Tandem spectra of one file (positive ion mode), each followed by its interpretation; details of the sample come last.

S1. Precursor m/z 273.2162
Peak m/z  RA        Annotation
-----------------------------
69.070    9         C5H9+
81.070    3
83.086    3
85.029    5         C4H5O2+
85.065    2
86.097    100       C5H12N+
93.071    2
95.086    4
105.070   10        C8H9+
107.086   3
109.101   2
113.935   2
119.086   11        C9H11+
120.089   2
121.101   3
133.065   2
133.101   8         C10H13+
135.080   3
135.116   3
145.101   10        C11H13+
148.812   2
149.096   2
153.090   3
159.116   3
160.133   53        C8H18NO2+
161.133   3
179.144   3
181.085   2
193.085   3
201.126   2
201.164   10
215.126   2
219.174   9
237.185   2
266.029   2
273.217   3         precursor
Call: Ion C14H29N2O3+, likely [M+H]+ of C14H28N2O3; structure open. Confidence 0.92. tR 445 s.

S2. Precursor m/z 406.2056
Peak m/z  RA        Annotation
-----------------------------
57.034    3
79.951    2
86.097    4
100.945   2
105.070   4         C8H9+
133.064   64        C9H9O+
134.068   3
137.059   100       C8H9O2+
138.063   4
144.944   2
148.815   4
163.075   3
165.090   85        C10H13O2+
166.094   3
177.090   2
183.101   20        C10H15O3+
203.107   3
221.117   9         C13H17O3+
239.128   4         C13H19O4+
257.137   26
335.274   2
336.285   3
Call: Ion C18H32NO9+, likely [M+NH4]+ of C18H28O9; structure open. Confidence 0.99. tR 425 s.
Ranked candidates for C18H28O9 [M+NH4]+: COc1cc(CCCO)ccc1OC(CO)COC1OCC(O)C(O)C1O (0.48) | none of these (0.52)

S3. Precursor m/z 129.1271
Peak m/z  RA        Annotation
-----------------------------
55.018    6
55.055    41        C4H7+
56.058    2
57.071    3
59.050    10        C3H7O+
67.055    6         C5H7+
68.998    8
69.070    100       C5H9+
70.942    3
71.050    33        C4H7O+
71.086    1
72.920    1
73.065    13        C4H9O+
74.097    2
83.049    8
83.086    39        C6H11+
84.045    3
84.081    2
84.089    1
87.004    2
87.081    3
88.076    18
88.112    6
89.060    6
93.070    2
97.007    1
101.060   3
111.043   2
111.080   24
111.117   7         C8H15+
111.969   3
112.076   1
113.964   6
115.152   1
Call: Ion C8H17O+, likely [M+H]+ of C8H16O; structure open. Confidence 0.93. tR 449 s.
Ranked candidates for C8H16O [M+H]+: 1-Octen-3-ol, C=CC(O)CCCCC (0.10) | 3,4-dimethylhexanal, CCC(C)C(C)CC=O (0.03) | none of these (0.87)

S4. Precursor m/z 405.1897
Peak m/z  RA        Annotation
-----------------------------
70.066    2
99.044    4         C5H7O2+
105.070   2
107.049   4
114.037   2
127.039   13        C6H7O3+
131.049   3
133.065   3
137.060   3
140.946   2
147.044   2
148.811   2
149.074   25
150.078   2
151.075   3
161.060   11        C10H9O2+
163.075   25        C10H11O2+
167.070   100       C9H11O3+
168.073   4
181.086   9         C10H13O3+
193.085   26        C11H13O3+
198.075   15
235.292   2
261.127   11        C19H17O+
275.104   2
319.081   13        C16H15O7+
320.082   3
Call: The ion is C22H29O7+. Confidence 0.98. tR 455 s.
Ranked candidates: COc1cc(CCC(=O)CC(O)CCc2cc(OC)c(O)c(OC)c2)ccc1O as [M+H]+ (0.09) | 5,5'-Dimethoxysecoisolariciresinol, COc1cc(CC(CO)C(CO)Cc2cc(OC)c(O)c(OC)c2)cc(OC)c1O as [M+H-H2O]+ (0.04) | COc1cc(CC(O)C(O)CC(O)CCc2cc(OC)c(O)c(OC)c2)ccc1O as [M+H-H2O]+ (0.04) | none of these (0.83)

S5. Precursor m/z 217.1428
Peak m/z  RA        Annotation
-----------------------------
55.055    23        C4H7+
57.034    4         C3H5O+
57.070    4
67.055    9         C5H7+
69.070    100       C5H9+
70.074    4
71.086    3
73.065    4
79.055    24        C6H7+
81.070    12        C6H9+
83.049    14        C5H7O+
83.086    13        C6H11+
85.065    3
89.060    21        C4H9O2+
97.101    41        C7H13+
101.060   8         C5H9O2+
107.086   25        C8H11+
109.101   4         C8H13+
111.044   37        C6H7O2+
111.080   3
111.117   59        C8H15+
125.096   29        C8H13O+
129.054   6         C6H9O3+
129.127   4         C8H17O+
130.979   3
135.080   4         C9H11O+
148.990   3
153.091   15        C9H13O2+
155.070   60        C8H11O3+
158.973   3
163.147   3
173.080   64        C8H13O4+
174.084   3
176.984   3
199.096   3
217.142   40        precursor
Call: Ion C11H21O4+, likely [M+H]+ of C11H20O4; structure open. Confidence 0.94. tR 437 s.

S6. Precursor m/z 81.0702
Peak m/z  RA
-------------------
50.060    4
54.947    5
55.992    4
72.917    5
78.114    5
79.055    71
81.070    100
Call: Unknown. tR 434 s.

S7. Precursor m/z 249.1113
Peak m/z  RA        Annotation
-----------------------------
69.070    3         C5H9+
81.070    2         C6H9+
83.086    11        C6H11+
95.086    7         C7H11+
111.081   10        C7H11O+
114.091   19
118.078   10        C9H10+•
121.101   7         C9H13+
129.070   6         C10H9+
131.085   12        C10H11+
133.101   2         C10H13+
139.075   2         C8H11O2+
143.085   5         C11H11+
149.095   3         C10H13O+
157.064   6         C11H9O+
157.085   12        C8H13O3+
159.080   31        C11H11O+
160.124   3
161.095   39        C11H13O+
167.106   8         C10H15O2+
171.080   7         C12H11O+
175.075   2         C11H11O2+
175.096   4
177.090   5         C11H13O2+
187.075   23        C12H11O2+
188.080   2
189.091   15        C12H13O2+
199.075   5         C13H11O2+
204.078   12        C12H12O3+•
213.111   14
216.078   4         C13H12O3+•
219.080   2
221.117   3         C13H17O3+
231.101   10        C14H15O3+
231.121   4
249.111   100       precursor
Call: The ion is C14H17O4+. Confidence 1.00. tR 454 s.

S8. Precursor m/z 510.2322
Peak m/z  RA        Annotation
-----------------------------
50.946    4
70.065    6
71.050    35        C4H7O+
85.029    42        C4H5O2+
86.097    8
129.054   10        C6H9O3+
137.060   83        C8H9O2+
149.060   10        C9H9O2+
151.075   99        C9H11O2+
163.075   33        C10H11O2+
175.075   48        C11H11O2+
178.192   5
189.091   12        C12H13O2+
214.059   6
237.091   24        C16H13O2+
247.031   6
253.087   8         C16H13O3+
253.122   10        C17H17O2+
259.112   6         C19H15O+
271.096   31        C16H15O4+
273.111   32        C16H17O4+
277.122   46        C19H17O2+
295.132   10
297.110   8
299.127   91        C18H19O4+
300.132   9
301.780   6
317.137   100       C18H21O5+
318.139   11
Call: The ion is C25H36NO10+. Likely class: 2-arylbenzofuran flavonoids. Confidence 0.99. tR 451 s.

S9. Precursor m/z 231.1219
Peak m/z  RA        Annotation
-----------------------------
55.055    29        C4H7+
57.034    6         C3H5O+
57.070    3
67.055    3
69.070    14        C5H9+
79.055    4
81.070    4
83.086    100       C6H11+
84.089    4
86.097    3
89.953    2
93.070    14        C7H9+
95.086    13        C7H11+
97.065    3
101.060   3
105.071   2
107.085   3
109.101   3
111.044   4         C6H7O2+
111.080   75        C7H11O+
114.048   2
121.065   3
127.112   9         C8H15O+
129.091   16        C7H13O2+
139.075   29        C8H11O2+
141.002   2
145.858   2
157.049   4
157.086   97        C8H13O3+
158.089   4
175.096   45        C8H15O4+
177.910   2
190.111   2
191.001   3
213.112   50        C11H17O4+
231.122   58        precursor
Call: The ion is C11H19O5+. Confidence 0.99. tR 439 s.

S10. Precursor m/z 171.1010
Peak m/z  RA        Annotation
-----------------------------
55.055    23        C4H7+
57.071    8         C4H9+
67.055    22        C5H7+
69.070    100       C5H9+
71.049    9         C4H7O+
72.045    12
72.937    8
79.055    30        C6H7+
81.070    17        C6H9+
83.049    23        C5H7O+
83.086    43        C6H11+
89.071    28
91.055    7         C7H7+
93.070    52        C7H9+
95.049    18        C6H7O+
95.086    32        C7H11+
97.065    32        C6H9O+
97.101    8         C7H13+
99.044    27        C5H7O2+
107.086   93        C8H11+
107.951   8
108.089   7
109.101   38        C8H13+
111.044   12        C6H7O2+
111.081   44        C7H11O+
125.096   85        C8H13O+
125.133   6
130.008   9
130.966   46
135.080   24        C9H11O+
135.117   45
148.808   7
148.976   9
153.091   61        C9H13O2+
153.127   38
171.100   38        precursor
Call: Ion C9H15O3+, likely [M+H]+ of C9H14O3; structure open. Confidence 0.96. tR 430 s.
Ranked candidates for C9H14O3 [M+H]+: 4-hydroxybut-2-enyl 2-methylbut-2-enoate, CC=C(C)C(=O)OCC=CCO (0.19) | Myrotheciumone A, CC1C2CC(=O)OC2CC1(C)O (0.05) | none of these (0.76)

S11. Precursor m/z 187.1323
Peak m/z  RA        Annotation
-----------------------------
55.055    3
67.055    14        C5H7+
69.070    3
79.055    24        C6H7+
81.070    48        C6H9+
83.050    16        C5H7O+
83.086    3
85.065    3
93.070    8         C7H9+
95.050    3
95.086    83        C7H11+
96.089    8
101.060   26        C5H9O2+
101.965   12
105.070   16        C8H9+
107.086   13        C8H11+
109.065   7         C7H9O+
109.101   28        C8H13+
111.044   30
113.964   13
117.959   7
118.967   6
119.975   13
123.080   100       C8H11O+
123.117   10        C9H15+
124.084   3
129.055   8         C6H9O3+
133.101   6         C10H13+
141.090   22        C8H13O2+
141.958   3
145.953   3
151.075   29
151.148   3
153.091   6         C9H13O2+
163.940   6
169.085   14
Call: Ion C10H19O3+, likely [M+H]+ of C10H18O3; structure open. Confidence 0.92. tR 443 s.

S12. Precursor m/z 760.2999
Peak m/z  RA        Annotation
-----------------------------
81.034    2
84.081    1
85.029    2
100.135   1
107.050   1
113.931   1
117.070   2
145.064   15
167.070   26        C9H11O3+
173.059   62        C11H9O2+
174.063   2
187.075   2
190.062   12        C11H10O3+•
193.086   2
203.070   5         C12H11O3+
205.085   100       C12H13O3+
206.090   6
217.086   33        C13H13O3+
219.102   5         C13H15O3+
235.095   11
247.095   8         C14H15O4+
263.856   1
265.106   5         C14H17O5+
299.092   2
323.128   2         C20H19O4+
330.109   7
331.116   4
339.117   1
351.122   4         C21H19O5+
383.146   8
401.161   1         C22H25O7+
Call: [M+NH4]+ of Eleutheroside E (C34H46O18); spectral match. COc1cc(C2OCC3C(c4cc(OC)c(OC5OC(CO)C(O)C(O)C5O)c(OC)c4)OCC23)cc(OC)c1OC1OC(CO)C(O)C(O)C1O No standard was run, so an isomer is possible. tR 437 s.

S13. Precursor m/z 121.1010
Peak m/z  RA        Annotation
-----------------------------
56.965    3
59.050    19
62.930    3
67.055    3
79.018    15
79.055    41        C6H7+
84.960    14
88.023    6
91.054    21        C7H7+
93.033    3
93.070    100       C7H9+
95.049    15
103.054   4
105.033   3
105.070   24        C8H9+
107.073   3
116.870   2
119.086   3
121.101   54        precursor
Call: The ion is C9H13+. Confidence 1.00. tR 447 s.
Ranked candidates for C9H14O [M+H-H2O]+: 2-methylocta-3,5,7-trien-2-ol, C=CC=CC=CC(C)(C)O (0.04) | nona-3,5,7-trien-2-ol, CC=CC=CC=CC(C)O (0.04) | 2,6-dimethylhept-5-en-3-yn-2-ol, CC(C)=CC#CC(C)(C)O (0.04) | none of these (0.88)

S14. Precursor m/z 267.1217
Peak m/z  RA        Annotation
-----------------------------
55.055    4
59.050    3
83.086    30        C6H11+
95.086    4         C7H11+
98.984    23
111.080   19        C7H11O+
121.102   4
129.091   5         C7H13O2+
131.085   12        C10H11+
139.075   5         C8H11O2+
145.063   3
145.102   4
149.023   6         C8H5O3+
157.085   62        C8H13O3+
158.089   6
159.080   20        C11H11O+
161.096   4
175.096   30        C8H15O4+
175.148   3
177.090   3
187.075   17        C12H11O2+
189.091   9         C12H13O2+
195.102   4
203.142   3
204.078   10        C12H12O3+•
205.083   3
213.111   81        C11H17O4+
214.115   19
219.100   3
231.121   37
232.126   6
249.111   100       C14H17O4+
249.139   3
249.149   5
250.114   6
257.722   3
Call: Ion C14H19O5+, likely [M+H]+ of C14H18O5; structure open. Confidence 0.95. tR 446 s.
Ranked candidates for C14H18O5 [M+H]+: 3-methoxyl-botryosphaerone D, CCc1c(OC)cc2c(c1O)C(=O)CC(OC)C2O (0.09) | COc1cc2c(c(O)c1C(C)OC)C(=O)CCC2O (0.03) | none of these (0.88)

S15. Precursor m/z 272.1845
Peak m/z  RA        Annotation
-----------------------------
60.081    6         C3H10N+
72.918    5
85.029    100       C4H5O2+
85.073    5
192.137   42        C12H18NO+
213.112   34        C11H17O4+
227.175   10
272.185   29        precursor
Call: CAR 7:1, C14H25NO4, [M+H]+; acylcarnitine by its class-specific fragments. The chain is known only by its carbons and double bonds. tR 400 s.

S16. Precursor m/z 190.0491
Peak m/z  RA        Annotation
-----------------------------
59.050    3
67.055    2
95.086    2
109.101   1
149.023   55        C8H5O3+
150.026   2
162.054   85        C9H8NO2+
163.059   3
190.049   100       precursor
Call: The ion is C10H8NO3+. Confidence 1.00. tR 439 s.

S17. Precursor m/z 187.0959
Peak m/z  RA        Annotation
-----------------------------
55.055    3
67.055    13        C5H7+
69.070    2
71.050    3
79.055    22        C6H7+
81.070    46        C6H9+
83.050    9         C5H7O+
93.070    7         C7H9+
95.086    60        C7H11+
100.957   2
101.060   20        C5H9O2+
101.965   10
105.070   20        C8H9+
107.086   17        C8H11+
109.065   7         C7H9O+
109.101   17        C8H13+
111.044   23        C6H7O2+
111.081   5         C7H11O+
113.963   11
116.952   3
117.959   5
119.975   13
122.105   6
123.080   100       C8H11O+
123.117   7
124.084   5
125.096   3
129.055   6         C6H9O3+
133.102   5
141.091   21        C8H13O2+
151.075   27        C9H11O2+
151.111   3
153.091   3
163.940   5
169.085   17        C9H13O3+
187.097   24        precursor
Call: Ion C9H15O4+, likely [M+H]+ of C9H14O4; structure open. Confidence 0.86. tR 441 s.

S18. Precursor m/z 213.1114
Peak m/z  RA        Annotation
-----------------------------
55.055    6         C4H7+
67.055    3         C5H7+
69.070    8         C5H9+
79.055    6         C6H7+
81.070    6         C6H9+
83.086    29        C6H11+
89.060    9         C4H9O2+
91.054    2         C7H7+
93.070    10        C7H9+
95.049    5         C6H7O+
95.086    12        C7H11+
97.065    7         C6H9O+
97.101    5         C7H13+
107.085   8         C8H11+
109.101   3         C8H13+
111.080   17        C7H11O+
121.065   3         C8H9O+
121.101   7         C9H13+
129.090   3         C7H13O2+
131.085   6         C10H11+
131.929   2
133.085   3         C6H13O3+
135.080   7         C9H11O+
135.116   9         C10H15+
139.002   3
139.075   14        C8H11O2+
141.000   7
149.096   12        C10H13O+
157.086   25        C8H13O3+
159.080   3         C11H11O+
167.070   9         C9H11O3+
175.096   8         C8H15O4+
177.090   14        C11H13O2+
195.101   3         C11H15O3+
195.122   3
213.112   100       precursor
Call: The ion is C11H17O4+. Confidence 1.00. tR 450 s.

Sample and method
Organisms in the study include: Bacteria, Fungi
MS platform: Q Exactive Plus
Setting: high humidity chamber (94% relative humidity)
Material: building material coupon swab
Project: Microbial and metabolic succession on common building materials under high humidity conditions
